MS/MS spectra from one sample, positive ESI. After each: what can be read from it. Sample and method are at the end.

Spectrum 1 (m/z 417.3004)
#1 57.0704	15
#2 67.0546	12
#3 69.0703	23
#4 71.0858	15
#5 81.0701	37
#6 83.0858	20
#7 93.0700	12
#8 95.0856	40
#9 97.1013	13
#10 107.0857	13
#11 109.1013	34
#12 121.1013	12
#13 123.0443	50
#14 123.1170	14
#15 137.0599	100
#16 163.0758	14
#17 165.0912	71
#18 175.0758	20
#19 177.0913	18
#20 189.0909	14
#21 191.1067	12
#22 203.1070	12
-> Formula only (level 4): ion C26H41O4+; adduct uncertain. RT 5.8 min.
Peak assignments: 203.1070 = C13H15O2+; 191.1067 = C12H15O2+; 189.0909 = C12H13O2+; 177.0913 = C11H13O2+; 175.0758 = C11H11O2+; 165.0912 = C10H13O2+; 163.0758 = C10H11O2+; 137.0599 = C8H9O2+; 123.1170 = C9H15+; 123.0443 = C7H7O2+; 109.1013 = C8H13+; 107.0857 = C8H11+; 97.1013 = C7H13+; 95.0856 = C7H11+; 93.0700 = C7H9+; 83.0858 = C6H11+; 81.0701 = C6H9+; 71.0858 = C5H11+; 69.0703 = C5H9+; 67.0546 = C5H7+; 57.0704 = C4H9+

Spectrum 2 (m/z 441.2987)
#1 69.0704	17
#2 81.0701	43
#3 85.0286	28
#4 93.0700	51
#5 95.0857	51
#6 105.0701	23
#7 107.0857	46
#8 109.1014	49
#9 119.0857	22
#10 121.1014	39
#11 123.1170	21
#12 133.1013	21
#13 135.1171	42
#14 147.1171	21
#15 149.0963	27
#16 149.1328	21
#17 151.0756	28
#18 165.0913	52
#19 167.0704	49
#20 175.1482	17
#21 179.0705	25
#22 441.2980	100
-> Composition C28H41O4+; not identified further. Confidence 0.99. RT 6.0 min.
Peak assignments: 441.2980 = C28H41O4+ (precursor); 179.0705 = C10H11O3+; 175.1482 = C13H19+; 167.0704 = C9H11O3+; 165.0913 = C10H13O2+; 151.0756 = C9H11O2+; 149.1328 = C11H17+; 149.0963 = C10H13O+; 147.1171 = C11H15+; 123.1170 = C9H15+; 119.0857 = C9H11+; 109.1014 = C8H13+; 107.0857 = C8H11+; 105.0701 = C8H9+; 95.0857 = C7H11+; 93.0700 = C7H9+; 85.0286 = C4H5O2+; 81.0701 = C6H9+; 69.0704 = C5H9+

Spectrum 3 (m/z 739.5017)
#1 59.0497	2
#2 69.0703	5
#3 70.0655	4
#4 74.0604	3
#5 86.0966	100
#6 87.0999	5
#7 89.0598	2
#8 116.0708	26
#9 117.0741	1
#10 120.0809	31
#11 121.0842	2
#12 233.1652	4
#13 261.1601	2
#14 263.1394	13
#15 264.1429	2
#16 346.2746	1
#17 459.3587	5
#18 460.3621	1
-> C42H67N4O7+; most likely C42H66N4O7 as [M+H]+. No structure assigned. Confidence 0.92. RT 6.2 min.
Peak assignments: 459.3587 = C28H47N2O3+; 263.1394 = C14H19N2O3+; 233.1652 = C14H21N2O+; 120.0809 = C8H10N+; 116.0708 = C5H10NO2+; 86.0966 = C5H12N+; 69.0703 = C5H9+
Candidates for C42H66N4O7 [M+H]+, with the chance of each: CCCCCC=CCC=CCCCCCCCC(=O)NC(C(=O)NC(C(=O)NC(Cc1ccccc1)C(=O)N1CCCC1C(=O)O)C(C)CC)C(C)O (in silico) (0.18); none of these (0.82)

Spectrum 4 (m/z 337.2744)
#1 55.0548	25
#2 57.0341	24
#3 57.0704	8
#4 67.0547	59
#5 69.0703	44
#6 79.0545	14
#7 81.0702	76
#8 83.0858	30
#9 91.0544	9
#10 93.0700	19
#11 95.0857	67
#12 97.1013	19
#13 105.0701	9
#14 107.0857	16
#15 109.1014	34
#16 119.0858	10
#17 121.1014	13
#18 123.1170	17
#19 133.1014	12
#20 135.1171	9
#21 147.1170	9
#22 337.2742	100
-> Composition C21H37O3+; not identified further. Confidence 1.00. RT 6.1 min.
Peak assignments: 337.2742 = C21H37O3+ (precursor); 147.1170 = C11H15+ (C10H22O3 lost); 123.1170 = C9H15+; 119.0858 = C9H11+; 109.1014 = C8H13+; 107.0857 = C8H11+; 105.0701 = C8H9+; 97.1013 = C7H13+; 95.0857 = C7H11+; 93.0700 = C7H9+; 91.0544 = C7H7+; 83.0858 = C6H11+; 81.0702 = C6H9+; 79.0545 = C6H7+; 69.0703 = C5H9+; 67.0547 = C5H7+; 57.0704 = C4H9+; 57.0341 = C3H5O+; 55.0548 = C4H7+

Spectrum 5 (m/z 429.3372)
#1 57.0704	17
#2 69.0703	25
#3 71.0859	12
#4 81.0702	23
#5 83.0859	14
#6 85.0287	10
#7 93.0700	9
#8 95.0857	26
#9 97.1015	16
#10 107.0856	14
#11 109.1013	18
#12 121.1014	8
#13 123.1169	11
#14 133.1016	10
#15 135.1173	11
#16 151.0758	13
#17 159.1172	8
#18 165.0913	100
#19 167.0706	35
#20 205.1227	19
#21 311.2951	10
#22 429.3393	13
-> Composition C28H45O3+; not identified further. Class: Prenol lipids. Confidence 1.00. RT 6.2 min.
Peak assignments: 429.3393 = C28H45O3+ (precursor); 311.2951 = C20H39O2+ (C8H6O lost); 205.1227 = C13H17O2+; 167.0706 = C9H11O3+; 165.0913 = C10H13O2+; 159.1172 = C12H15+; 151.0758 = C9H11O2+; 123.1169 = C9H15+; 109.1013 = C8H13+; 107.0856 = C8H11+; 97.1015 = C7H13+; 95.0857 = C7H11+; 93.0700 = C7H9+; 85.0287 = C4H5O2+; 83.0859 = C6H11+; 81.0702 = C6H9+; 71.0859 = C5H11+; 69.0703 = C5H9+; 57.0704 = C4H9+

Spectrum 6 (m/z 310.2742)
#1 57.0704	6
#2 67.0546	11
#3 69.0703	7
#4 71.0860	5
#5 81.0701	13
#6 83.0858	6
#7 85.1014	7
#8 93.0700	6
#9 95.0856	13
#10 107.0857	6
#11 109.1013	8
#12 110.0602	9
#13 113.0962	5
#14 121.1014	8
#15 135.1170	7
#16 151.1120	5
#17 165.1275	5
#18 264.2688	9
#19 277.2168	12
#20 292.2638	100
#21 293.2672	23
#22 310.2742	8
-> Composition C19H36NO2+; not identified further. Confidence 0.99. RT 5.8 min.
Peak assignments: 310.2742 = C19H36NO2+ (precursor); 292.2638 = C19H34NO+ (H2O lost); 264.2688 = C18H34N+ (CH2O2 lost); 165.1275 = C11H17O+ (C8H19NO lost); 151.1120 = C10H15O+ (C9H21NO lost); 113.0962 = C7H13O+ (C12H23NO lost); 110.0602 = C6H8NO+; 109.1013 = C8H13+; 107.0857 = C8H11+; 95.0856 = C7H11+; 93.0700 = C7H9+; 85.1014 = C6H13+; 83.0858 = C6H11+; 81.0701 = C6H9+; 71.0860 = C5H11+; 69.0703 = C5H9+; 67.0546 = C5H7+; 57.0704 = C4H9+

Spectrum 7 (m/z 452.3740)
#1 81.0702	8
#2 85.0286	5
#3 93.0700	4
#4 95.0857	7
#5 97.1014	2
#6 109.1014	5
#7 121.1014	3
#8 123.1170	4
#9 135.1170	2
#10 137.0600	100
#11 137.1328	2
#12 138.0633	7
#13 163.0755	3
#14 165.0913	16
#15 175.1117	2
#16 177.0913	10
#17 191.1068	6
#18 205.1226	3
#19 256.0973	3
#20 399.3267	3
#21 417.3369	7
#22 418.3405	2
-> C27H50NO4+; most likely C27H46O4 as [M+NH4]+. No structure assigned. Confidence 0.96. RT 6.0 min.
Peak assignments: 417.3369 = C27H45O3+ (H2O + NH3 lost); 191.1068 = C12H15O2+; 177.0913 = C11H13O2+; 165.0913 = C10H13O2+; 137.0600 = C8H9O2+; 123.1170 = C9H15+; 109.1014 = C8H13+; 95.0857 = C7H11+; 85.0286 = C4H5O2+; 81.0702 = C6H9+

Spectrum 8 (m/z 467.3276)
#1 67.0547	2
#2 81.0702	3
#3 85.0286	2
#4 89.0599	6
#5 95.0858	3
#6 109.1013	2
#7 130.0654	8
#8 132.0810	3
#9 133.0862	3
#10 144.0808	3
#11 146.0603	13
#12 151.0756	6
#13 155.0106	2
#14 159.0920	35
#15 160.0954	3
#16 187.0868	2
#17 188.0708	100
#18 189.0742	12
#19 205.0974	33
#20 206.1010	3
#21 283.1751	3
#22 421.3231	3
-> [M+H]+ of FA 18:2 amide of tryptophan, C29H42N2O3; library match, given at the level the spectrum supports. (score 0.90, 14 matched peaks). RT 6.3 min.
Peak assignments: 421.3231 = C28H41N2O+ (CH2O2 lost); 205.0974 = C11H13N2O2+; 188.0708 = C11H10NO2+; 187.0868 = C11H11N2O+; 159.0920 = C10H11N2+; 146.0603 = C9H8NO+; 144.0808 = C10H10N+; 132.0810 = C9H10N+; 130.0654 = C9H8N+; 95.0858 = C7H11+; 81.0702 = C6H9+

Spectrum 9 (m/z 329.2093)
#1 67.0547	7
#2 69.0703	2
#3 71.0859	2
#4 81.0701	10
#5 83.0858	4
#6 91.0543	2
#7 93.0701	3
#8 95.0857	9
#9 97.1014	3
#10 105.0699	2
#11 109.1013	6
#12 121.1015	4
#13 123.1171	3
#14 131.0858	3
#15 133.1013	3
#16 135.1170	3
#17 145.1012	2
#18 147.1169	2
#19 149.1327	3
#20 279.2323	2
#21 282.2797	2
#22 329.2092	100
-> Composition C19H30NaO3+; not identified further. Another ion of the same compound would help confirm this. Confidence 0.95. RT 6.0 min.
Peak assignments: 329.2092 = C19H30NaO3+ (precursor); 149.1327 = C11H17+ (C8H13NaO3 lost); 147.1169 = C11H15+ (C8H15NaO3 lost); 145.1012 = C11H13+ (C8H17NaO3 lost); 131.0858 = C10H11+ (C9H19NaO3 lost); 123.1171 = C9H15+; 109.1013 = C8H13+; 105.0699 = C8H9+; 97.1014 = C7H13+; 95.0857 = C7H11+; 93.0701 = C7H9+; 91.0543 = C7H7+; 83.0858 = C6H11+; 81.0701 = C6H9+; 71.0859 = C5H11+; 69.0703 = C5H9+; 67.0547 = C5H7+

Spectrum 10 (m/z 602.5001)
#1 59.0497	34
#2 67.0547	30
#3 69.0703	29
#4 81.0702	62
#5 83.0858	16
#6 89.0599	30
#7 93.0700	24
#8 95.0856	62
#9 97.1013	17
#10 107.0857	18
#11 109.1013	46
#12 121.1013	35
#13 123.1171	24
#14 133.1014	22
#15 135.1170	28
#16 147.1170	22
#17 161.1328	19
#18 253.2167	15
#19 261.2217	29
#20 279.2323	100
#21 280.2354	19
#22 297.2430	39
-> Composition C34H68NO7+; not identified further. Confidence 0.94. RT 5.9 min.
Peak assignments: 297.2430 = C18H33O3+; 279.2323 = C18H31O2+; 261.2217 = C18H29O+; 253.2167 = C16H29O2+; 161.1328 = C12H17+; 147.1170 = C11H15+; 123.1171 = C9H15+; 109.1013 = C8H13+; 107.0857 = C8H11+; 97.1013 = C7H13+; 95.0856 = C7H11+; 93.0700 = C7H9+; 83.0858 = C6H11+; 81.0702 = C6H9+; 69.0703 = C5H9+; 67.0547 = C5H7+; 59.0497 = C3H7O+

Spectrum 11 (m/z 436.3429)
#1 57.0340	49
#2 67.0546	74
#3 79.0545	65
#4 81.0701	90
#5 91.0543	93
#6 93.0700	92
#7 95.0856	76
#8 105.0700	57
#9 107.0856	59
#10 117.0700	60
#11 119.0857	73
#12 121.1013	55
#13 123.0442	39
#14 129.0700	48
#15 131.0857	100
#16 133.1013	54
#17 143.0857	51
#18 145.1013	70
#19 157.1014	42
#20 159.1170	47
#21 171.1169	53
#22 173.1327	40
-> Composition C26H46NO4+; not identified further. Confidence 0.99. RT 6.0 min.
Peak assignments: 173.1327 = C13H17+; 171.1169 = C13H15+; 159.1170 = C12H15+; 157.1014 = C12H13+; 145.1013 = C11H13+; 143.0857 = C11H11+; 131.0857 = C10H11+; 129.0700 = C10H9+; 123.0442 = C7H7O2+; 119.0857 = C9H11+; 117.0700 = C9H9+; 107.0856 = C8H11+; 105.0700 = C8H9+; 95.0856 = C7H11+; 93.0700 = C7H9+; 91.0543 = C7H7+; 81.0701 = C6H9+; 79.0545 = C6H7+; 67.0546 = C5H7+; 57.0340 = C3H5O+

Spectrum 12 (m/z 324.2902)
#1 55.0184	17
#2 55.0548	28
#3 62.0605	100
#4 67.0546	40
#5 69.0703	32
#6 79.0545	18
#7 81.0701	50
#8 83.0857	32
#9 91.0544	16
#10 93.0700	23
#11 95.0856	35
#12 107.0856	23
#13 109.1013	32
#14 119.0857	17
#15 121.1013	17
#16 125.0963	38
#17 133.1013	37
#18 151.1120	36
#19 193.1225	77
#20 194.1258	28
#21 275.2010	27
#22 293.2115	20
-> [M+H]+ of NAE 18:2, C20H37NO2 (rule-based lipid annotation). RT 5.9 min.
Peak assignments: 151.1120 = C10H15O+ (C10H23NO lost); 125.0963 = C8H13O+ (C12H25NO lost); 119.0857 = C9H11+; 109.1013 = C8H13+; 107.0856 = C8H11+; 95.0856 = C7H11+; 93.0700 = C7H9+; 91.0544 = C7H7+; 83.0857 = C6H11+; 81.0701 = C6H9+; 79.0545 = C6H7+; 69.0703 = C5H9+; 67.0546 = C5H7+; 62.0605 = C2H8NO+; 55.0548 = C4H7+; 55.0184 = C3H3O+

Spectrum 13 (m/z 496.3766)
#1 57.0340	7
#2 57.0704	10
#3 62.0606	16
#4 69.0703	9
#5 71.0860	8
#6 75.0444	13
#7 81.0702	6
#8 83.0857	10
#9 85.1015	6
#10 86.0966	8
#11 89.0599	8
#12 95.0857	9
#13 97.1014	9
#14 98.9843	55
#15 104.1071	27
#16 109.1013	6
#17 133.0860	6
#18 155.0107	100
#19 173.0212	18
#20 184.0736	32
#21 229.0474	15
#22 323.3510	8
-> Lipid LPE O-20:0 (C25H54NO6P, [M+H]+); chains and positions are not fixed. Confidence 0.92. RT 6.3 min.
Peak assignments: 184.0736 = C5H15NO4P+; 173.0212 = C3H10O6P+; 155.0107 = C3H8O5P+; 109.1013 = C8H13+; 104.1071 = C5H14NO+; 98.9843 = H4O4P+; 97.1014 = C7H13+; 95.0857 = C7H11+; 86.0966 = C5H12N+; 85.1015 = C6H13+; 83.0857 = C6H11+; 81.0702 = C6H9+; 75.0444 = C3H7O2+; 71.0860 = C5H11+; 69.0703 = C5H9+; 62.0606 = C2H8NO+; 57.0704 = C4H9+; 57.0340 = C3H5O+

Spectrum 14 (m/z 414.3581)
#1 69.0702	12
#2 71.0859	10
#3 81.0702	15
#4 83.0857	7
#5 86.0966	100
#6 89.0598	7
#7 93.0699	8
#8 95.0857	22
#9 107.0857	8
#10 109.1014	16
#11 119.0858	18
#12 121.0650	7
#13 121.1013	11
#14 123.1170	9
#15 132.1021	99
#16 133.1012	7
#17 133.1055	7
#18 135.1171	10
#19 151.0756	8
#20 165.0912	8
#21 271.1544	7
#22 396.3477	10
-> Composition C24H48NO4+; not identified further. Confidence 1.00. RT 5.9 min.
Peak assignments: 396.3477 = C24H46NO3+ (H2O lost); 165.0912 = C10H13O2+; 151.0756 = C9H11O2+; 132.1021 = C6H14NO2+; 123.1170 = C9H15+; 121.0650 = C8H9O+; 119.0858 = C9H11+; 109.1014 = C8H13+; 107.0857 = C8H11+; 95.0857 = C7H11+; 93.0699 = C7H9+; 86.0966 = C5H12N+; 83.0857 = C6H11+; 81.0702 = C6H9+; 71.0859 = C5H11+; 69.0702 = C5H9+

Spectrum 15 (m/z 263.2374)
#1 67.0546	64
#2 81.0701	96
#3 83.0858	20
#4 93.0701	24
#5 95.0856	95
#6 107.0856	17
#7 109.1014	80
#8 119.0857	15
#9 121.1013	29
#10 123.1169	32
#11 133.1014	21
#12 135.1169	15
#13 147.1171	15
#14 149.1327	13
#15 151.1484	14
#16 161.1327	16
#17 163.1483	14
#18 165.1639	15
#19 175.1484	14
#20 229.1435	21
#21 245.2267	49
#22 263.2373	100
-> Composition C18H31O+; not identified further. Confidence 1.00. RT 6.1 min.
Peak assignments: 263.2373 = C18H31O+ (precursor); 245.2267 = C18H29+ (H2O lost); 175.1484 = C13H19+ (C5H12O lost); 165.1639 = C12H21+ (C6H10O lost); 163.1483 = C12H19+ (C6H12O lost); 161.1327 = C12H17+ (C6H14O lost); 151.1484 = C11H19+ (C7H12O lost); 149.1327 = C11H17+ (C7H14O lost); 147.1171 = C11H15+ (C7H16O lost); 123.1169 = C9H15+ (C9H16O lost); 119.0857 = C9H11+ (C9H20O lost); 109.1014 = C8H13+ (C10H18O lost); 107.0856 = C8H11+ (C10H20O lost); 95.0856 = C7H11+ (C11H20O lost); 93.0701 = C7H9+ (C11H22O lost); 83.0858 = C6H11+ (C12H20O lost); 81.0701 = C6H9+ (C12H22O lost); 67.0546 = C5H7+ (C13H24O lost)

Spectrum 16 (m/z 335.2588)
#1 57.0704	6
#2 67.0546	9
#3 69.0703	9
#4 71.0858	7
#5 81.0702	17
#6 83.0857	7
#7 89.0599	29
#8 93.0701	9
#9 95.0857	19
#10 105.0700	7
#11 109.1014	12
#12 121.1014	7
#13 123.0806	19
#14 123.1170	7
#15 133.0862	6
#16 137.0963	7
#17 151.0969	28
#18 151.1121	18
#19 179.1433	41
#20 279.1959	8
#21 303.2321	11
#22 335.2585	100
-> Composition C21H35O3+; not identified further. Confidence 0.99. RT 6.1 min.
Peak assignments: 335.2585 = C21H35O3+ (precursor); 303.2321 = C20H31O2+ (CH4O lost); 279.1959 = C17H27O3+ (C4H8 lost); 179.1433 = C12H19O+ (C9H16O2 lost); 151.1121 = C10H15O+ (C11H20O2 lost); 137.0963 = C9H13O+ (C12H22O2 lost); 123.1170 = C9H15+; 123.0806 = C8H11O+; 109.1014 = C8H13+; 105.0700 = C8H9+; 95.0857 = C7H11+; 93.0701 = C7H9+; 83.0857 = C6H11+; 81.0702 = C6H9+; 71.0858 = C5H11+; 69.0703 = C5H9+; 67.0546 = C5H7+; 57.0704 = C4H9+
Candidates, with the chance of each: methyl 9-(3,4-dimethyl-5-pentylfuran-2-yl)non-8-enoate, CCCCCc1oc(C=CCCCCCCC(=O)OC)c(C)c1C as [M+H]+ (0.23); CCCCCc1oc(C(O)CCCCCCCC(=O)OC)c(C)c1C as [M+H-H2O]+ (0.04); none of these (0.73)

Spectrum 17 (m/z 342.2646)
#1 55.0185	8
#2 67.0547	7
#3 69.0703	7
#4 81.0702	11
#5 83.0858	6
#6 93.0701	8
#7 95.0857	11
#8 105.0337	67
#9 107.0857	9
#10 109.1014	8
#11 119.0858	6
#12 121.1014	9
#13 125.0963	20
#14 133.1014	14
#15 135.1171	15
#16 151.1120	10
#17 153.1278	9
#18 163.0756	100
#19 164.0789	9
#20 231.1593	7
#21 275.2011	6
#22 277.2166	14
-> Tentative composition C19H36NO4+. Confidence 0.85. RT 6.1 min.
Peak assignments: 277.2166 = C18H29O2+ (CH7NO2 lost); 275.2011 = C18H27O2+ (CH9NO2 lost); 231.1593 = C12H23O4+ (C7H13N lost); 163.0756 = C10H11O2+ (C9H25NO2 lost); 153.1278 = C10H17O+ (C9H19NO3 lost); 151.1120 = C10H15O+ (C9H21NO3 lost); 125.0963 = C8H13O+; 119.0858 = C9H11+; 109.1014 = C8H13+; 107.0857 = C8H11+; 105.0337 = C7H5O+; 95.0857 = C7H11+; 93.0701 = C7H9+; 83.0858 = C6H11+; 81.0702 = C6H9+; 69.0703 = C5H9+; 67.0547 = C5H7+; 55.0185 = C3H3O+

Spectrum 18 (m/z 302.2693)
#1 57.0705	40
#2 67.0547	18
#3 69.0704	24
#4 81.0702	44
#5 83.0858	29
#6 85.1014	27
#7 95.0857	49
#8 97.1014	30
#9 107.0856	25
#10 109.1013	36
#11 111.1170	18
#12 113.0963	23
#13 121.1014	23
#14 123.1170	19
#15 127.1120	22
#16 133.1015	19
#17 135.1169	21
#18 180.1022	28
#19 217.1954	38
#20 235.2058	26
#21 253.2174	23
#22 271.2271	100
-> C17H36NO3+; most likely C17H32O3 as [M+NH4]+. No structure assigned. Confidence 0.94. RT 6.2 min.
Peak assignments: 271.2271 = C16H31O3+ (CH5N lost); 253.2174 = C16H29O2+ (CH7NO lost); 235.2058 = C16H27O+ (CH9NO2 lost); 217.1954 = C16H25+ (CH11NO3 lost); 127.1120 = C8H15O+ (C9H21NO2 lost); 123.1170 = C9H15+ (C8H21NO3 lost); 113.0963 = C7H13O+ (C10H23NO2 lost); 111.1170 = C8H15+ (C9H21NO3 lost); 109.1013 = C8H13+ (C9H23NO3 lost); 107.0856 = C8H11+ (C9H25NO3 lost); 97.1014 = C7H13+; 95.0857 = C7H11+; 85.1014 = C6H13+; 83.0858 = C6H11+; 81.0702 = C6H9+; 69.0704 = C5H9+; 67.0547 = C5H7+; 57.0705 = C4H9+

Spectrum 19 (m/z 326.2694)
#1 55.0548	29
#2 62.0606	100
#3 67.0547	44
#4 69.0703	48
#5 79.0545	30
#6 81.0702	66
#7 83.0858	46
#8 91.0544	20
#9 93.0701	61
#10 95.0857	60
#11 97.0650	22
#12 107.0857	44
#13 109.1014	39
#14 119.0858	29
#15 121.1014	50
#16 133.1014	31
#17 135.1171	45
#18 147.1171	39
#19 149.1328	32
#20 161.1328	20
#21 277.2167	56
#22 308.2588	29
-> Composition C19H36NO3+; not identified further. Confidence 0.96. RT 6.2 min.
Peak assignments: 308.2588 = C19H34NO2+ (H2O lost); 277.2167 = C18H29O2+ (CH7NO lost); 161.1328 = C12H17+ (C7H19NO3 lost); 149.1328 = C11H17+ (C8H19NO3 lost); 147.1171 = C11H15+ (C8H21NO3 lost); 119.0858 = C9H11+; 109.1014 = C8H13+; 107.0857 = C8H11+; 97.0650 = C6H9O+; 95.0857 = C7H11+; 93.0701 = C7H9+; 91.0544 = C7H7+; 83.0858 = C6H11+; 81.0702 = C6H9+; 79.0545 = C6H7+; 69.0703 = C5H9+; 67.0547 = C5H7+; 62.0606 = C2H8NO+; 55.0548 = C4H7+

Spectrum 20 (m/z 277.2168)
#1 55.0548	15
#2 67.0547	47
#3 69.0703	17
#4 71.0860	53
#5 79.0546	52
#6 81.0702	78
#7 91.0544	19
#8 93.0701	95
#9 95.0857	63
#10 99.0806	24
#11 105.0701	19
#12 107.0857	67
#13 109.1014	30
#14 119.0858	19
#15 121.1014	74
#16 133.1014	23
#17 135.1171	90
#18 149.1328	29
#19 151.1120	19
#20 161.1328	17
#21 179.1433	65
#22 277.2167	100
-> Composition C18H29O2+; not identified further. Confidence 1.00. RT 6.2 min.
Peak assignments: 277.2167 = C18H29O2+ (precursor); 179.1433 = C12H19O+ (C6H10O lost); 161.1328 = C12H17+ (C6H12O2 lost); 151.1120 = C10H15O+ (C8H14O lost); 149.1328 = C11H17+ (C7H12O2 lost); 119.0858 = C9H11+ (C9H18O2 lost); 109.1014 = C8H13+ (C10H16O2 lost); 107.0857 = C8H11+ (C10H18O2 lost); 105.0701 = C8H9+ (C10H20O2 lost); 99.0806 = C6H11O+ (C12H18O lost); 95.0857 = C7H11+ (C11H18O2 lost); 93.0701 = C7H9+ (C11H20O2 lost); 91.0544 = C7H7+ (C11H22O2 lost); 81.0702 = C6H9+ (C12H20O2 lost); 79.0546 = C6H7+ (C12H22O2 lost); 71.0860 = C5H11+; 69.0703 = C5H9+; 67.0547 = C5H7+; 55.0548 = C4H7+

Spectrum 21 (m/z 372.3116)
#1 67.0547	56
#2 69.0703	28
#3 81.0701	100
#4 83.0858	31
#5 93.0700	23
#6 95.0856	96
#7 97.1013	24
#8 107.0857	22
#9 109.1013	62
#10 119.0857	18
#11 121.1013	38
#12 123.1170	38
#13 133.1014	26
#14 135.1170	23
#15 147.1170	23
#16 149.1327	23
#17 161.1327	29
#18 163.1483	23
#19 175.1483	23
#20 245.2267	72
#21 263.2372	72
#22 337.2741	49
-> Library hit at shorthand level: MG 18:2 | C21H38O4 | [M+NH4]+. RT 6.1 min.
Peak assignments: 337.2741 = C21H37O3+ (H2O + NH3 lost); 263.2372 = C18H31O+ (C3H11NO3 lost); 245.2267 = C18H29+ (C3H13NO4 lost); 175.1483 = C13H19+ (C8H23NO4 lost); 163.1483 = C12H19+; 161.1327 = C12H17+; 149.1327 = C11H17+; 147.1170 = C11H15+; 123.1170 = C9H15+; 119.0857 = C9H11+; 109.1013 = C8H13+; 107.0857 = C8H11+; 97.1013 = C7H13+; 95.0856 = C7H11+; 93.0700 = C7H9+; 83.0858 = C6H11+; 81.0701 = C6H9+

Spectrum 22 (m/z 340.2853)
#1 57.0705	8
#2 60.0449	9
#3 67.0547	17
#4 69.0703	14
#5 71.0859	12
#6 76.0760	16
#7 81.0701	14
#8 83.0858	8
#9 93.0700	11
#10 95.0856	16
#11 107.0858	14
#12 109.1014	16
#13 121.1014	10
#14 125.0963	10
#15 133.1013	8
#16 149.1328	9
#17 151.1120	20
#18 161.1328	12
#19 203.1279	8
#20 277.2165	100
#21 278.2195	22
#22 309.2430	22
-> Composition C20H38NO3+; not identified further. Confidence 0.99. RT 6.2 min.
Peak assignments: 309.2430 = C19H33O3+ (CH5N lost); 277.2165 = C18H29O2+ (C2H9NO lost); 161.1328 = C12H17+ (C8H21NO3 lost); 151.1120 = C10H15O+ (C10H23NO2 lost); 149.1328 = C11H17+ (C9H21NO3 lost); 125.0963 = C8H13O+; 109.1014 = C8H13+; 107.0858 = C8H11+; 95.0856 = C7H11+; 93.0700 = C7H9+; 83.0858 = C6H11+; 81.0701 = C6H9+; 76.0760 = C3H10NO+; 71.0859 = C5H11+; 69.0703 = C5H9+; 67.0547 = C5H7+; 60.0449 = C2H6NO+; 57.0705 = C4H9+

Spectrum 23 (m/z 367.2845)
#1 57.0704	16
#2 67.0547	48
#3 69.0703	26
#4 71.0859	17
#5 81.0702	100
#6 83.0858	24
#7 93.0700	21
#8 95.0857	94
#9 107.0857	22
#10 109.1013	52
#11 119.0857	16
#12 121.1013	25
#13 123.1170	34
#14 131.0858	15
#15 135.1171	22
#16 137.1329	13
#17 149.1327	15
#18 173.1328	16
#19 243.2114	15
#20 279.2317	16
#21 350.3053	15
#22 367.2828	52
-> Composition C22H39O4+; not identified further. Class: Fatty Acyls. Confidence 0.99. RT 6.1 min.
Peak assignments: 367.2828 = C22H39O4+ (precursor); 279.2317 = C18H31O2+ (C4H8O2 lost); 173.1328 = C13H17+ (C9H22O4 lost); 149.1327 = C11H17+; 137.1329 = C10H17+; 131.0858 = C10H11+; 123.1170 = C9H15+; 119.0857 = C9H11+; 109.1013 = C8H13+; 107.0857 = C8H11+; 95.0857 = C7H11+; 93.0700 = C7H9+; 83.0858 = C6H11+; 81.0702 = C6H9+; 71.0859 = C5H11+; 69.0703 = C5H9+; 67.0547 = C5H7+; 57.0704 = C4H9+

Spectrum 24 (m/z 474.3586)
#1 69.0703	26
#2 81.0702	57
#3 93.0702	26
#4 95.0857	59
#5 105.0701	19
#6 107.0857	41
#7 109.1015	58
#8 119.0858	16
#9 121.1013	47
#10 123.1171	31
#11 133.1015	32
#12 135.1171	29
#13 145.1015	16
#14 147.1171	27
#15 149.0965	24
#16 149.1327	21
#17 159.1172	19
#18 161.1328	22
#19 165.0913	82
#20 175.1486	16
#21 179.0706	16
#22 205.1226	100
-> Composition C29H48NO4+; not identified further. Class: Prenol lipids. Confidence 1.00. RT 6.2 min.
Peak assignments: 205.1226 = C13H17O2+; 179.0706 = C10H11O3+; 175.1486 = C13H19+; 165.0913 = C10H13O2+; 161.1328 = C12H17+; 159.1172 = C12H15+; 149.1327 = C11H17+; 149.0965 = C10H13O+; 147.1171 = C11H15+; 145.1015 = C11H13+; 123.1171 = C9H15+; 119.0858 = C9H11+; 109.1015 = C8H13+; 107.0857 = C8H11+; 105.0701 = C8H9+; 95.0857 = C7H11+; 93.0702 = C7H9+; 81.0702 = C6H9+; 69.0703 = C5H9+

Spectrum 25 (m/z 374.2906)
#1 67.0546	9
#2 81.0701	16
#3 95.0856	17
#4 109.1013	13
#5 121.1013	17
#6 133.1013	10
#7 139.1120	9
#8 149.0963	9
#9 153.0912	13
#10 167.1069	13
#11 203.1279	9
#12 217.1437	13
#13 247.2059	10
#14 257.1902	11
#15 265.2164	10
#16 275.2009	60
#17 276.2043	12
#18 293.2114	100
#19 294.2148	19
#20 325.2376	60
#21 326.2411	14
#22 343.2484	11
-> C20H40NO5+; most likely C20H36O5 as [M+NH4]+. No structure assigned. Confidence 0.97. RT 5.8 min.
Peak assignments: 343.2484 = C19H35O5+ (CH5N lost); 325.2376 = C19H33O4+ (CH7NO lost); 293.2114 = C18H29O3+ (C2H11NO2 lost); 275.2009 = C18H27O2+ (C2H13NO3 lost); 265.2164 = C17H29O2+ (C3H11NO3 lost); 257.1902 = C18H25O+ (C2H15NO4 lost); 247.2059 = C17H27O+ (C3H13NO4 lost); 217.1437 = C11H21O4+ (C9H19NO lost); 203.1279 = C10H19O4+ (C10H21NO lost); 167.1069 = C10H15O2+; 153.0912 = C9H13O2+; 149.0963 = C10H13O+; 139.1120 = C9H15O+; 109.1013 = C8H13+; 95.0856 = C7H11+; 81.0701 = C6H9+; 67.0546 = C5H7+

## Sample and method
Species: Mus musculus
Acquired on: Q Exactive
Preparation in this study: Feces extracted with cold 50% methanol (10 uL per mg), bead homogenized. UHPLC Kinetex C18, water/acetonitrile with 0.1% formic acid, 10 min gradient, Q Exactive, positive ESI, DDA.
Method: C18 positive mode DDA Q Exactive
Material: feces
Project: Maternal Infant Mouse Antibiotics
Tags: antibiotics, milk
MassIVE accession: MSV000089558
